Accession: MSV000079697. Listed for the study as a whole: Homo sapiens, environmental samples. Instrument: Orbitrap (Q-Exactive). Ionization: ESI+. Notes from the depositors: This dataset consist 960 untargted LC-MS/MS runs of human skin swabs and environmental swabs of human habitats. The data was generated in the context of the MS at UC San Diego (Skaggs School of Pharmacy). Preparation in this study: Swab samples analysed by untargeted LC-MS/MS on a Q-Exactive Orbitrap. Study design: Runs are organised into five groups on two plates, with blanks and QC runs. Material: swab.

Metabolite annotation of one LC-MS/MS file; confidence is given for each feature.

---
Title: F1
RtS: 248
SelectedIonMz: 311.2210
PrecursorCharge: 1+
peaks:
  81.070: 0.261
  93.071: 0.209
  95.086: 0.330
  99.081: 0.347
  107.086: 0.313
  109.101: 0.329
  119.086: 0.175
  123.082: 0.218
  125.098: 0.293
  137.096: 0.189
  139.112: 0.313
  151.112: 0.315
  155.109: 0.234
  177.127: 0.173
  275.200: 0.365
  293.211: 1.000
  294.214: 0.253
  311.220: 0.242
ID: The ion is C18H31O4+.
Peak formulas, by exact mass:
  81.070 C6H9+
  95.086 C7H11+
  99.081 C6H11O+
  107.086 C8H11+
  109.101 C8H13+
  119.086 C9H11+
  137.096 C9H13O+
  139.112 C9H15O+
  151.112 C10H15O+
  177.127 C12H17O+
  275.200 C18H27O2+ (loss of 2 H2O)
  293.211 C18H29O3+ (loss of H2O)
  311.220 C18H31O4+ precursor

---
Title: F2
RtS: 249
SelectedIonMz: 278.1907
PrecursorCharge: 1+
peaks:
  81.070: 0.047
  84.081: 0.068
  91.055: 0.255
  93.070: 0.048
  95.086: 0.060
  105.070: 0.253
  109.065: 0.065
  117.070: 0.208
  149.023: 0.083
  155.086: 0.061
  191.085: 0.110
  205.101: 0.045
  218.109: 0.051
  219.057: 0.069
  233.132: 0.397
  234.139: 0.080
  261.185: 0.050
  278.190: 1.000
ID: [M+H]+ of C20H23N. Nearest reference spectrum Amitriptyline, CN(C)CCC=C1c2ccccc2CCc2ccccc21; the fit is partial, so an isomer is as likely.
Peak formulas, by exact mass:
  84.081 C5H10N+
  91.055 C7H7+
  105.070 C8H9+
  117.070 C9H9+
  155.086 C12H11+
  191.085 C15H11+ (loss of C5H13N)
  205.101 C16H13+ (loss of C4H11N)
  218.109 C17H14+•
  233.132 C18H17+ (loss of C2H7N)
  278.190 C20H24N+ precursor

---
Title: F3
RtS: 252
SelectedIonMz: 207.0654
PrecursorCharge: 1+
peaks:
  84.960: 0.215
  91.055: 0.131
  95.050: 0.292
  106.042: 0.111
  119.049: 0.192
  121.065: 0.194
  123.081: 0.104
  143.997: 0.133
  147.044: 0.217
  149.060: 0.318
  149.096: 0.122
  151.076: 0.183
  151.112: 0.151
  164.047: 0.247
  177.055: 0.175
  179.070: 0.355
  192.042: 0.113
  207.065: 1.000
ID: The ion is C11H11O4+.
Peak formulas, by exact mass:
  91.055 C7H7+
  95.050 C6H7O+
  106.042 C7H6O+•
  119.049 C8H7O+ (loss of C3H4O3)
  121.065 C8H9O+ (loss of C3H2O3)
  123.081 C8H11O+ (loss of C3O3)
  147.044 C9H7O2+ (loss of C2H4O2)
  149.060 C9H9O2+ (loss of C2H2O2)
  151.076 C9H11O2+ (loss of C2O2)
  164.047 C9H8O3+•
  177.055 C10H9O3+ (loss of CH2O)
  179.070 C10H11O3+ (loss of CO)
  192.042 C10H8O4+•
  207.065 C11H11O4+ precursor
Ranked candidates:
  4-(hydroxymethyl)-5,7-dimethoxy-3H-2-benzofuran-1-one, COc1cc(OC)c2c(c1CO)COC2=O as [M+H-H2O]+ 0.07
  5,7-dimethoxy-1-benzofuran-2-carbaldehyde, COc1cc(OC)c2oc(C=O)cc2c1 as [M+H]+ 0.04
  none of these 0.89
